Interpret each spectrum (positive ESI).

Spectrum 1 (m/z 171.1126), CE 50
44.050,10 = C2H6N+ (C6H9NO2 lost)
55.054,17 = C4H7+ (C4H8N2O2 lost)
69.070,8 = C5H9+ (C3H6N2O2 lost)
72.081,100 = C4H10N+ (C4H5NO2 lost)
86.096,69 = C5H12N+ (C3H3NO2 lost)
125.098,8
125.108,8 = C7H13N2+ (CH2O2 lost)
153.102,9 = C8H13N2O+ (H2O lost)
171.114,14 = C8H15N2O2+ precursor
Best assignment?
The ion is C8H15N2O2+. Confidence 1.00. Retention time: 301 s.

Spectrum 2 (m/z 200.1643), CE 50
56.049,11 = C3H6N+ (C8H16O2 lost)
60.044,7 = C2H6NO+ (C9H16O lost)
69.070,31 = C5H9+ (C6H13NO2 lost)
70.065,9 = C4H8N+ (C7H14O2 lost)
71.085,44 = C5H11+ (C6H11NO2 lost)
83.085,2
84.081,2
86.096,46 = C5H12N+ (C6H10O2 lost)
88.039,29 = C3H6NO2+ (C8H16 lost)
95.086,2
98.096,30 = C6H12N+ (C5H10O2 lost)
112.112,15 = C7H14N+ (C4H8O2 lost)
144.101,2
154.136,2
154.159,100 = C10H20N+ (CH2O2 lost)
157.049,1
200.164,28 = C11H22NO2+ precursor
What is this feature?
C11H22NO2+; most likely C11H21NO2 as [M+H]+. No structure assigned. Confidence 0.75. Retention time: 304 s.

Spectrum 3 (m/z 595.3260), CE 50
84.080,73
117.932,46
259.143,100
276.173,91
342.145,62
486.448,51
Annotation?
Not annotated. Retention time: 310 s.

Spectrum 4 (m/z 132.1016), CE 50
41.039,2
43.054,3
44.049,12 = C2H6N+ (C4H8O2 lost)
86.096,100 = C5H12N+ (CH2O2 lost)
132.102,3 = C6H14NO2+ precursor
Identity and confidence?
The ion is C6H14NO2+. Possibly formed in the source. Confidence 1.00. Retention time: 302 s.

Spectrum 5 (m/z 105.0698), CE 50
42.034,2
77.038,12 = C6H5+ (C2H4 lost)
79.054,27 = C6H7+ (C2H2 lost)
90.871,2
95.049,6
103.054,17
105.070,100 = C8H9+ precursor
Best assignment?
The ion is C8H9+. Possibly formed in the source. Confidence 1.00. Retention time: 300 s.

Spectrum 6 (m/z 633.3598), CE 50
70.065,100 = C4H8N+
72.081,12 = C4H10N+
127.087,31 = C6H11N2O+
155.082,25 = C7H11N2O2+
203.776,3
203.867,4
254.150,6 = C12H20N3O3+
263.138,12 = C14H19N2O3+
Annotation?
The ion is C31H49N6O8+. Class: Polypeptides. Confidence 0.91. Retention time: 305 s.

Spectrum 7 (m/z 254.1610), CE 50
70.065,17 = C4H8N+ (C7H12N4O2 lost)
97.076,1
98.060,13 = C5H8NO+ (C6H12N4O lost)
122.097,2
125.071,18 = C6H9N2O+ (C5H11N3O lost)
166.134,1
167.118,19 = C9H15N2O+ (C2H5N3O lost)
194.129,8 = C10H16N3O+ (CH4N2O lost)
195.113,100 = C10H15N2O2+ (CH5N3 lost)
212.139,1
237.135,3
254.161,31 = C11H20N5O2+ precursor
Annotation?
The ion is C11H20N5O2+. Confidence 1.00. Retention time: 310 s.

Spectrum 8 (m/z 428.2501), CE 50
64.901,3
70.065,100 = C4H8N+
72.081,18 = C4H10N+
91.072,2
127.086,21 = C6H11N2O+
155.081,12 = C7H11N2O2+
169.134,16 = C9H17N2O+
175.108,3
197.128,9 = C10H17N2O2+
227.947,2
254.151,7 = C12H20N3O3+ (C7H14N2O3 lost)
272.160,6 = C12H22N3O4+ (C7H12N2O2 lost)
What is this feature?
C19H34N5O6+; most likely C19H33N5O6 as [M+H]+. No structure assigned. Confidence 1.00. Retention time: 308 s.
Chance of each structure for C19H33N5O6 [M+H]+: 15% CC(C)C(N)C(=O)NCC(=O)N1CCCC1C(=O)NC(C(=O)NCC(=O)O)C(C)C (in silico); 10% CC(C)C(N)C(=O)N1CCCC1C(=O)NCC(=O)NC(C(=O)NCC(=O)O)C(C)C; 75% something else

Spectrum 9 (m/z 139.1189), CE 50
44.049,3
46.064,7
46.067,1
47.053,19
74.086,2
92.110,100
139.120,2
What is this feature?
No annotation. Retention time: 303 s.

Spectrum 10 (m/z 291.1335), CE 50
70.065,100 = C4H8N+
102.070,1
148.076,5 = C9H10NO+ (C6H9NO3 lost)
220.042,2
235.139,2
263.283,2
Identity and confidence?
The ion is C15H19N2O4+. Confidence 0.92. Retention time: 301 s.
Chance of each structure: 17% O=C(O)CNC(=O)C1CCCN1C(=O)Cc1ccccc1 as [M+H]+; 3% (4-methyl-2-oxochromen-7-yl) (2R)-pyrrolidine-2-carboxylate, Cc1cc(=O)oc2cc(OC(=O)C3CCCN3)ccc12 as [M+NH4]+; 80% something else

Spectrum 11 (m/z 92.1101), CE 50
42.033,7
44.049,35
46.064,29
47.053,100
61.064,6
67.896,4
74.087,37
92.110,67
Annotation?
Unknown. Retention time: 310 s.

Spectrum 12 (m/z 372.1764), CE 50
56.050,3
65.043,2
70.065,100 = C4H8N+
71.068,30
72.081,16 = C4H10N+
73.084,3
84.044,42 = C4H6NO+
86.096,37 = C5H12N+
102.055,6 = C4H8NO2+
118.086,12 = C5H12NO2+
119.090,5
127.087,47 = C6H11N2O+
128.090,25
129.066,2
132.102,11 = C6H14NO2+
148.061,2
155.082,30 = C7H11N2O2+
156.085,17
167.082,4
169.134,2
170.137,2
172.144,2
195.077,3
195.113,4 = C10H15N2O2+ (C6H11NO5 lost)
196.116,7
197.128,2
254.161,2
255.164,6
Best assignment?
The ion is C16H26N3O7+. Confidence 0.95. Retention time: 306 s.

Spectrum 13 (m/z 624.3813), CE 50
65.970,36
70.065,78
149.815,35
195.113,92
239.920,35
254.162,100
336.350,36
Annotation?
Unassigned. Retention time: 303 s.

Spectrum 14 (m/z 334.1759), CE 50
58.065,4
70.065,49 = C4H8N+
84.080,4
86.096,51 = C5H12N+
91.054,5 = C7H7+
120.081,13 = C8H10N+
130.065,41 = C9H8N+
132.044,26 = C8H6NO+
157.076,18 = C10H9N2+ (C7H15NO4 lost)
158.060,68 = C10H8NO+ (C7H16N2O3 lost)
175.086,100 = C10H11N2O+ (C7H13NO3 lost)
194.038,3
201.102,16 = C12H13N2O+ (C5H11NO3 lost)
217.132,6
221.092,69 = C11H13N2O3+ (C6H11NO lost)
275.140,6 = C15H19N2O3+ (C2H5NO lost)
276.766,3
Which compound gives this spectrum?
C17H24N3O4+; most likely C17H23N3O4 as [M+H]+. No structure assigned. Class: Carboxylic acids and derivatives. Confidence 0.88. Retention time: 303 s.
Chance of each structure for C17H23N3O4 [M+H]+: 11% CC(C)CC(NC(=O)C(N)CC1C(=O)Nc2ccccc21)C(=O)O; 3% CC(C)CC(N)C(=O)NC(CC1C(=O)Nc2ccccc21)C(=O)O (in silico); 86% something else

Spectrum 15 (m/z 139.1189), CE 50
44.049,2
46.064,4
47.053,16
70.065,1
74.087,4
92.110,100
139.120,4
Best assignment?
Unassigned. Retention time: 307 s.

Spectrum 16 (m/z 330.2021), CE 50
69.070,1
70.065,5 = C4H8N+
84.081,4
86.096,3
91.054,7 = C7H7+
92.057,4
93.070,2
94.073,2
103.054,9 = C8H7+
104.057,5
112.112,3
119.049,4 = C8H7O+
120.052,4
120.081,100 = C8H10N+
121.084,70
123.044,2
124.048,2
136.076,20 = C8H10NO+ (C7H18N2O4 lost)
137.079,16
148.047,1
165.055,2
166.059,2
173.127,2
182.081,2
183.084,2
Identity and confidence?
The ion is C15H28N3O5+. This ion alone may not settle the call. Confidence 0.93. Retention time: 308 s.

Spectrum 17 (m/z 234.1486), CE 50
69.070,9 = C5H9+ (C9H11NO2 lost)
79.054,6 = C6H7+ (C8H13NO2 lost)
86.096,18 = C5H12N+ (C9H8O2 lost)
91.054,10 = C7H7+ (C7H13NO2 lost)
103.054,11 = C8H7+ (C6H13NO2 lost)
104.050,1
105.070,100 = C8H9+ (C6H11NO2 lost)
107.049,2
117.057,5
117.070,2
118.065,6 = C8H8N+ (C6H12O2 lost)
119.073,31 = C8H9N+•
120.081,20 = C8H10N+ (C6H10O2 lost)
121.065,3
128.062,2
129.070,10 = C10H9+ (C4H11NO2 lost)
130.065,3
131.049,3
132.081,37 = C9H10N+ (C5H10O2 lost)
146.097,9 = C10H12N+ (C4H8O2 lost)
178.086,2
188.143,50 = C13H18N+ (CH2O2 lost)
224.951,1
234.149,13 = C14H20NO2+ precursor
What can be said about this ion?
The ion is C14H20NO2+. Confidence 1.00. Retention time: 300 s.

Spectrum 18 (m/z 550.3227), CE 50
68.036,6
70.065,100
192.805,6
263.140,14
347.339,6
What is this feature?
No annotation. Retention time: 303 s.

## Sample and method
Instrument: Thermo Orbitrap Exploris 240
Run type: pooled QC
This injection: material: Bacterial cells
Dataset: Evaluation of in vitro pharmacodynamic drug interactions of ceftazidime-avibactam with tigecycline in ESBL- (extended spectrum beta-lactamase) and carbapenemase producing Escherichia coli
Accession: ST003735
